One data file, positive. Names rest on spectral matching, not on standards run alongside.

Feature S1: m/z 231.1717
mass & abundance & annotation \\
79.0487 & 3 &  \\
81.0346 & 2 &  \\
84.9581 & 6 &  \\
85.9648 & 4 &  \\
86.0746 & 3 &  \\
86.0967 & 100 & C5H12N+ \\
87.0973 & 9 &  \\
95.0463 & 3 &  \\
99.0441 & 3 &  \\
118.0859 & 3 &  \\
127.0068 & 4 &  \\
128.9503 & 3 &  \\
145.0130 & 3 &  \\
153.1336 & 3 &  \\
161.0078 & 3 &  \\
165.0079 & 3 &  \\
169.0188 & 3 &  \\
178.0845 & 4 &  \\
178.9884 & 3 &  \\
179.0779 & 3 &  \\
184.1361 & 3 &  \\
185.1564 & 5 &  \\
187.0230 & 2 &  \\
188.9695 & 2 &  \\
189.1107 & 3 &  \\
196.0950 & 3 &  \\
198.0216 & 3 &  \\
200.0042 & 3 &  \\
206.0148 & 3 &  \\
210.9234 & 3 &  \\
211.0731 & 3 &  \\
212.1388 & 3 &  \\
213.1666 & 3 &  \\
214.1031 & 3 &  \\
231.1707 & 12 & C11H23N2O3+ precursor \\
Identity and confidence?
Likely formula C11H22N2O3 ([M+H]+, ion C11H23N2O3+). Likely class: Carboxylic acids and derivatives. Estimated probability 0.91. It comes off at 2.5 min.

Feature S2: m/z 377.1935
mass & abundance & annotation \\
79.0553 & 2 &  \\
85.0285 & 4 &  \\
97.0261 & 3 &  \\
111.0668 & 3 &  \\
114.0918 & 5 & C6H12NO+ \\
116.0725 & 17 &  \\
123.0184 & 2 &  \\
126.0886 & 3 &  \\
148.0588 & 2 &  \\
149.0589 & 5 &  \\
150.0917 & 12 & C9H12NO+ \\
152.1066 & 5 & C9H14NO+ \\
156.0836 & 3 &  \\
156.1043 & 6 &  \\
168.1032 & 2 &  \\
171.1112 & 4 &  \\
173.0574 & 3 &  \\
180.1053 & 5 &  \\
198.1134 & 16 & C10H16NO3+ \\
199.1204 & 4 &  \\
212.1333 & 2 &  \\
215.1374 & 18 &  \\
216.1249 & 46 &  \\
217.1259 & 6 &  \\
234.1353 & 10 & C10H20NO5+ \\
257.1521 & 2 &  \\
293.1510 & 46 & C15H21N2O4+ loss of CH8O4 \\
294.1565 & 6 &  \\
295.1651 & 4 &  \\
323.1577 & 7 &  \\
341.1713 & 100 & C16H25N2O6+ loss of 2 H2O \\
342.1756 & 15 &  \\
343.1818 & 3 &  \\
359.1823 & 53 & C16H27N2O7+ loss of H2O \\
360.1873 & 7 &  \\
377.1952 & 24 & C16H29N2O8+ precursor \\
Best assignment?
Likely formula C16H28N2O8 ([M+H]+, ion C16H29N2O8+). Likely class: Carboxylic acids and derivatives. Estimated probability 0.95. It comes off at 2.5 min.
Structure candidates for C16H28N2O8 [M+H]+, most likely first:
- CC(C)C(NCC(=O)C(O)C(O)C(O)CO)C(=O)N1CCCC1C(=O)O (in silico), p=0.14
- something else, p=0.86

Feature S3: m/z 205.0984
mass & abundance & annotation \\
117.0565 & 3 &  \\
118.0658 & 15 & C8H8N+ loss of C3H5NO2 \\
130.0662 & 4 & C9H8N+ loss of C2H5NO2 \\
132.0829 & 7 &  \\
143.0720 & 3 &  \\
144.0812 & 10 & C10H10N+ loss of CH3NO2 \\
146.0604 & 31 & C9H8NO+ loss of C2H5NO \\
159.0934 & 10 &  \\
169.0869 & 3 &  \\
170.0602 & 5 & C11H8NO+ loss of H2O + NH3 \\
188.0718 & 100 & C11H10NO2+ loss of NH3 \\
189.0757 & 9 &  \\
Identity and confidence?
Putatively Tryptophan (C11H12N2O2, [M+H]+): c1(CC(N)C(=O)O)c[nH]c2ccccc12 The isomer O=C(O)CNCc1c[nH]c2ccccc12 fits about as well. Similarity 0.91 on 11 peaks. It comes off at 2.5 min.

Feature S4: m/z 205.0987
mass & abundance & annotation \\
115.0555 & 3 & C9H7+ loss of C2H6N2O2 \\
117.0554 & 2 &  \\
118.0662 & 16 & C8H8N+ loss of C3H5NO2 \\
130.0657 & 3 & C9H8N+ loss of C2H5NO2 \\
132.0812 & 4 & C9H10N+ loss of C2H3NO2 \\
133.0858 & 2 &  \\
142.0660 & 3 & C10H8N+ loss of CH5NO2 \\
143.0711 & 4 &  \\
144.0814 & 5 & C10H10N+ loss of CH3NO2 \\
146.0608 & 26 & C9H8NO+ loss of C2H5NO \\
147.0623 & 2 &  \\
159.0934 & 7 &  \\
170.0604 & 4 & C11H8NO+ loss of H2O + NH3 \\
188.0720 & 100 & C11H10NO2+ loss of NH3 \\
189.0742 & 8 &  \\
205.0985 & 3 & C11H13N2O2+ precursor \\
What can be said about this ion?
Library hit: Tryptophan; C11H12N2O2; [M+H]+; NC(Cc1c[nH]c2ccccc12)C(=O)O. The isomer O=C(O)CNCc1c[nH]c2ccccc12 fits about as well. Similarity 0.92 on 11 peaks. It comes off at 2.5 min.

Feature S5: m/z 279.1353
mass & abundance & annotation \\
84.0820 & 12 & C5H10N+ \\
85.0282 & 7 & C4H5O2+ \\
86.0988 & 21 &  \\
91.0549 & 16 & C7H7+ \\
99.0462 & 9 &  \\
101.0966 & 8 & C6H13O+ \\
109.0627 & 9 &  \\
110.0720 & 7 &  \\
112.0436 & 8 &  \\
114.0562 & 13 & C5H8NO2+ \\
116.0704 & 58 & C5H10NO2+ \\
118.0665 & 17 & C8H8N+ \\
119.0522 & 8 &  \\
120.0818 & 37 & C8H10N+ \\
121.0684 & 8 &  \\
127.0402 & 7 & C6H7O3+ \\
128.0717 & 8 & C6H10NO2+ \\
136.0768 & 100 & C8H10NO+ \\
137.0802 & 25 &  \\
146.0977 & 7 & C10H12N+ \\
147.1143 & 9 & C6H15N2O2+ \\
156.0820 & 12 & C11H10N+ \\
158.0931 & 9 &  \\
166.0869 & 20 & C9H12NO2+ \\
173.0878 & 8 &  \\
178.1039 & 7 &  \\
223.1018 & 7 &  \\
240.1482 & 13 &  \\
251.0778 & 10 &  \\
255.1449 & 7 &  \\
262.1055 & 10 &  \\
262.1357 & 17 &  \\
264.1638 & 17 &  \\
270.1106 & 8 &  \\
273.1773 & 7 &  \\
279.1376 & 12 & C14H19N2O4+ precursor \\
Annotation?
Likely formula C14H18N2O4 ([M+H]+, ion C14H19N2O4+). Estimated probability 0.91. It comes off at 2.5 min.
Structure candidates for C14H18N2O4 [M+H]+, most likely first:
- tyrosyl-proline, NC(Cc1ccc(O)cc1)C(=O)N1CCCC1C(=O)O, p=0.14
- something else, p=0.86

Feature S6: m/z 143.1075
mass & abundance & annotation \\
83.0495 & 3 & C5H7O+ loss of C3H8O \\
83.0874 & 6 &  \\
85.0645 & 40 & C5H9O+ loss of C3H6O \\
97.1019 & 19 & C7H13+ loss of CH2O2 \\
107.0855 & 34 & C8H11+ loss of 2 H2O \\
108.0901 & 4 &  \\
125.0966 & 71 & C8H13O+ loss of H2O \\
126.0999 & 5 &  \\
143.1078 & 100 & C8H15O2+ precursor \\
Identity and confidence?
Likely formula C8H14O2 ([M+H]+, ion C8H15O2+). Estimated probability 0.79. It comes off at 2.6 min.

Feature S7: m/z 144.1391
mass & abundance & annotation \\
81.0686 & 4 &  \\
82.0533 & 2 &  \\
82.0732 & 3 &  \\
83.0880 & 3 &  \\
84.9590 & 2 &  \\
85.0296 & 2 &  \\
85.0644 & 10 & C5H9O+ loss of C3H9N \\
88.0819 & 3 &  \\
94.1172 & 3 &  \\
95.0157 & 2 &  \\
97.0723 & 3 &  \\
98.0597 & 2 &  \\
99.0841 & 3 &  \\
100.0386 & 3 &  \\
100.1092 & 2 &  \\
104.0083 & 2 &  \\
107.0838 & 2 &  \\
108.0927 & 2 &  \\
109.1020 & 12 & C8H13+ loss of H2O + NH3 \\
115.0097 & 3 &  \\
121.0513 & 2 &  \\
124.1154 & 2 &  \\
125.0443 & 2 &  \\
125.0998 & 6 &  \\
126.0985 & 3 &  \\
126.1280 & 27 & C8H16N+ loss of H2O \\
127.1331 & 5 &  \\
128.0626 & 2 &  \\
144.1389 & 100 & C8H18NO+ precursor \\
Annotation?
The ion is C8H18NO+. Estimated probability 1.00. It comes off at 2.7 min.
Structure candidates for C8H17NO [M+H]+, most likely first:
- Pseudoconhydrine, CCCC1CCC(O)CN1, p=0.14
- 1-aminooct-6-en-2-ol, CC=CCCCC(O)CN, p=0.04
- something else, p=0.82

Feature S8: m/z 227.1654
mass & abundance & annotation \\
85.0652 & 14 & C5H9O+ \\
93.0703 & 32 & C7H9+ \\
95.0487 & 7 & C6H7O+ \\
95.0855 & 30 & C7H11+ \\
99.0444 & 15 & C5H7O2+ \\
99.0803 & 17 & C6H11O+ \\
107.0506 & 10 &  \\
107.0850 & 18 & C8H11+ \\
109.1020 & 91 & C8H13+ \\
110.1042 & 8 &  \\
111.0805 & 8 & C7H11O+ \\
121.1012 & 15 & C9H13+ \\
123.0815 & 38 & C8H11O+ \\
123.1189 & 22 &  \\
125.0953 & 28 &  \\
127.0732 & 18 &  \\
127.1124 & 93 & C8H15O+ \\
128.1171 & 11 &  \\
131.0850 & 12 &  \\
133.1017 & 28 & C10H13+ loss of C3H10O3 \\
135.0851 & 10 &  \\
137.0959 & 9 & C9H13O+ loss of C4H10O2 \\
139.1110 & 18 &  \\
149.0611 & 8 &  \\
149.1330 & 13 & C11H17+ loss of C2H6O3 \\
150.1390 & 7 &  \\
151.1125 & 100 & C10H15O+ loss of C3H8O2 \\
152.1203 & 8 &  \\
163.1469 & 8 &  \\
167.1456 & 9 &  \\
169.1240 & 20 &  \\
173.1339 & 25 & C13H17+ loss of 3 H2O \\
191.1443 & 35 & C13H19O+ loss of 2 H2O \\
209.1550 & 86 & C13H21O2+ loss of H2O \\
210.1588 & 10 &  \\
227.1618 & 13 &  \\
What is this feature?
The ion is C13H23O3+. Estimated probability 1.00. It comes off at 2.9 min.

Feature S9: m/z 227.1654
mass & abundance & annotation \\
79.0539 & 6 & C6H7+ \\
81.0703 & 5 & C6H9+ \\
85.0637 & 9 &  \\
93.0703 & 12 & C7H9+ \\
95.0858 & 21 & C7H11+ \\
97.0654 & 6 & C6H9O+ \\
98.9744 & 5 &  \\
99.0433 & 20 &  \\
99.0798 & 20 & C6H11O+ \\
105.0737 & 6 &  \\
107.0853 & 8 & C8H11+ \\
109.0656 & 6 & C7H9O+ \\
109.1014 & 98 & C8H13+ \\
110.1056 & 16 &  \\
111.0794 & 7 &  \\
119.0858 & 10 & C9H11+ \\
121.1019 & 15 & C9H13+ \\
123.0810 & 36 & C8H11O+ \\
123.1180 & 12 & C9H15+ \\
124.0859 & 5 &  \\
125.0956 & 33 & C8H13O+ \\
127.0767 & 8 & C7H11O2+ \\
127.1131 & 62 & C8H15O+ \\
128.1140 & 7 &  \\
133.1016 & 24 & C10H13+ loss of C3H10O3 \\
135.0806 & 6 &  \\
149.1329 & 25 & C11H17+ loss of C2H6O3 \\
151.1131 & 60 & C10H15O+ loss of C3H8O2 \\
167.1440 & 20 & C11H19O+ loss of C2H4O2 \\
169.1242 & 15 &  \\
173.1342 & 14 &  \\
191.1428 & 33 & C13H19O+ loss of 2 H2O \\
209.1546 & 100 & C13H21O2+ loss of H2O \\
210.1591 & 15 &  \\
215.0967 & 5 &  \\
227.1644 & 27 & C13H23O3+ precursor \\
Which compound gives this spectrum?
Likely formula C13H22O3 ([M+H]+, ion C13H23O3+). Estimated probability 0.90. It comes off at 3.0 min.
Structure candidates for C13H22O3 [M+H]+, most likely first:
- 6,6-dimethyl-2,5,10-undecanetrione, CC(=O)CCCC(C)(C)C(=O)CCC(C)=O, p=0.19
- something else, p=0.81

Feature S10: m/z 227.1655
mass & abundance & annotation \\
81.0708 & 4 &  \\
85.0656 & 4 &  \\
93.0698 & 6 & C7H9+ \\
97.0647 & 5 & C6H9O+ \\
99.0443 & 18 & C5H7O2+ \\
99.0811 & 8 & C6H11O+ \\
105.0704 & 6 & C8H9+ \\
107.0866 & 10 & C8H11+ \\
109.0640 & 5 &  \\
109.1017 & 64 & C8H13+ \\
110.1053 & 6 &  \\
111.0818 & 4 & C7H11O+ \\
119.0868 & 5 & C9H11+ \\
121.1019 & 7 & C9H13+ \\
123.0807 & 31 & C8H11O+ \\
125.0969 & 15 & C8H13O+ \\
127.0776 & 7 &  \\
127.1128 & 69 & C8H15O+ \\
128.1172 & 6 &  \\
133.1016 & 13 & C10H13+ loss of C3H10O3 \\
135.0804 & 5 &  \\
137.0958 & 5 & C9H13O+ loss of C4H10O2 \\
139.1109 & 5 &  \\
149.1334 & 18 & C11H17+ loss of C2H6O3 \\
151.1125 & 45 & C10H15O+ loss of C3H8O2 \\
152.1185 & 5 &  \\
153.0944 & 5 &  \\
167.1449 & 12 &  \\
168.1479 & 4 &  \\
169.1229 & 10 & C10H17O2+ loss of C3H6O \\
173.1332 & 11 & C13H17+ loss of 3 H2O \\
191.1443 & 25 & C13H19O+ loss of 2 H2O \\
192.1472 & 4 &  \\
209.1549 & 100 & C13H21O2+ loss of H2O \\
210.1590 & 14 &  \\
227.1653 & 24 & C13H23O3+ precursor \\
Annotation?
The ion is C13H23O3+. Estimated probability 1.00. It comes off at 3.0 min.

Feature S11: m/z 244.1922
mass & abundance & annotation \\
86.0970 & 6 & C5H12N+ \\
93.0701 & 2 &  \\
95.0860 & 4 &  \\
121.1018 & 3 &  \\
124.1116 & 2 &  \\
132.1014 & 2 &  \\
142.1227 & 13 & C8H16NO+ \\
156.1377 & 5 &  \\
173.1011 & 2 &  \\
180.1748 & 3 &  \\
198.1867 & 100 & C12H24NO+ loss of CH2O2 \\
199.1898 & 10 &  \\
209.1217 & 3 &  \\
244.1922 & 24 & C13H26NO3+ precursor \\
Annotation?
Likely formula C13H25NO3 ([M+H]+, ion C13H26NO3+). Estimated probability 0.98. It comes off at 3.0 min.

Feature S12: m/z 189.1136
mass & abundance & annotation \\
83.0857 & 12 & C6H11+ \\
97.1011 & 49 & C7H13+ loss of C2H4O4 \\
98.1049 & 3 &  \\
107.0838 & 9 &  \\
108.0867 & 4 &  \\
125.0970 & 100 & C8H13O+ loss of CH2O2 + H2O \\
126.0984 & 3 &  \\
135.0804 & 7 & C9H11O+ loss of 3 H2O \\
136.0838 & 2 &  \\
143.1065 & 8 & C8H15O2+ loss of CH2O2 \\
153.0912 & 11 & C9H13O2+ loss of 2 H2O \\
171.1036 & 55 &  \\
172.1068 & 7 &  \\
189.1136 & 81 & C9H17O4+ precursor \\
Which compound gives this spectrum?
Putatively Azelaic acid (C9H16O4, [M+H]+): O=C(O)CCCCCCCC(=O)O Lipid shorthand: FA 9:1;O2. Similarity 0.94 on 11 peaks. It comes off at 3.0 min.

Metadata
Organism or sample type: Homo sapiens
Instrument: maXis
Extract: ethanol extraction
Recent antibiotic use: <1 month
Material: stool
Study: CMI - UVA Fecal Metabolomics 10.11.2018
Tags: CMI, GNPS, Fecal, Metabolomics
